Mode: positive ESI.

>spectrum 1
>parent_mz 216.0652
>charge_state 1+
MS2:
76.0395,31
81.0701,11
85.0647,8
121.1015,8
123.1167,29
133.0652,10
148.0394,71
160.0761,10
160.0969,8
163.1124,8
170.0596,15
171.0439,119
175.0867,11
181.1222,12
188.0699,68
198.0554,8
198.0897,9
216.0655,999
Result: Ion formula probably C12H10NO3+. (p = 0.81). Retention 150 s.
Annotated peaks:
m/z 133.0652 C9H9O+ (C3HNO2 lost)
m/z 148.0394 C8H6NO2+ (C4H4O lost)
m/z 160.0761 C10H10NO+ (C2O2 lost)
m/z 170.0596 C11H8NO+ (CH2O2 lost)
m/z 171.0439 C11H7O2+ (CH3NO lost)
m/z 188.0699 C11H10NO2+ (CO lost)
m/z 198.0554 C12H8NO2+ (H2O lost)
m/z 216.0655 C12H10NO3+ precursor

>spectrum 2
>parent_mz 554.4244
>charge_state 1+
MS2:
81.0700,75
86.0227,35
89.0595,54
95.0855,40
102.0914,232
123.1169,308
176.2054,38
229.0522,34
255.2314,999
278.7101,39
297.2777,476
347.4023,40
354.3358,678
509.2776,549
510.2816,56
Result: The ion is C28H60NO9+. (p = 0.93). Retention 365 s.
Annotated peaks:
m/z 81.0700 C6H9+
m/z 89.0595 C4H9O2+
m/z 123.1169 C9H15+
m/z 255.2314 C16H31O2+
m/z 297.2777 C19H37O2+

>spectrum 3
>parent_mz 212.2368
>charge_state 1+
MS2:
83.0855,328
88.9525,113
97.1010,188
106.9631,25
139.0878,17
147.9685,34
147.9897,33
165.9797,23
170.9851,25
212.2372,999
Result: The ion is C14H30N+. (p = 1.00). Retention 256 s.
Annotated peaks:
m/z 83.0855 C6H11+
m/z 97.1010 C7H13+
m/z 212.2372 C14H30N+ precursor

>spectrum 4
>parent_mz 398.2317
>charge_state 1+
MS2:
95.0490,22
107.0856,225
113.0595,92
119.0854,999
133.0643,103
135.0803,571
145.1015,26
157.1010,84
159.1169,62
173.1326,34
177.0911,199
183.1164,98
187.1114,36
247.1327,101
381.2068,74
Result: The ion is C24H32NO4+. (p = 0.94). Retention 342 s.
Annotated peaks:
m/z 107.0856 C8H11+
m/z 113.0595 C6H9O2+
m/z 119.0854 C9H11+
m/z 133.0643 C9H9O+
m/z 135.0803 C9H11O+
m/z 157.1010 C12H13+
m/z 159.1169 C12H15+
m/z 177.0911 C11H13O2+
m/z 183.1164 C14H15+
m/z 247.1327 C15H19O3+
m/z 381.2068 C24H29O4+ (NH3 lost)

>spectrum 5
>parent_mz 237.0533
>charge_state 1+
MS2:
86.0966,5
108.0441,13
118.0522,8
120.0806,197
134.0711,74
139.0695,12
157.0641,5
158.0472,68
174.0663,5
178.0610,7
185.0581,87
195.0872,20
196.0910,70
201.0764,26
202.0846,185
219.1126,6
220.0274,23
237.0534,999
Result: Likely formula C10H9ClN4O ([M+H]+, ion C10H10ClN4O+). (p = 0.89). Retention 93 s.
Annotated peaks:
m/z 108.0441 C6H6NO+
m/z 120.0806 C8H10N+
m/z 134.0711 C7H8N3+
m/z 201.0764 C10H9N4O+ (HCl lost)
m/z 202.0846 C10H10N4O+•
m/z 220.0274 C10H7ClN3O+ (NH3 lost)
m/z 237.0534 C10H10ClN4O+ precursor

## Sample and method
Source: Homo sapiens
MS platform: Q Exactive
Material: tooth powder
Extract: methanol-water (1:1)
Method: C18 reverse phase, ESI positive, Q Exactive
Clinical group: no disease reported
Data set: phase2 1000 teeth
Repository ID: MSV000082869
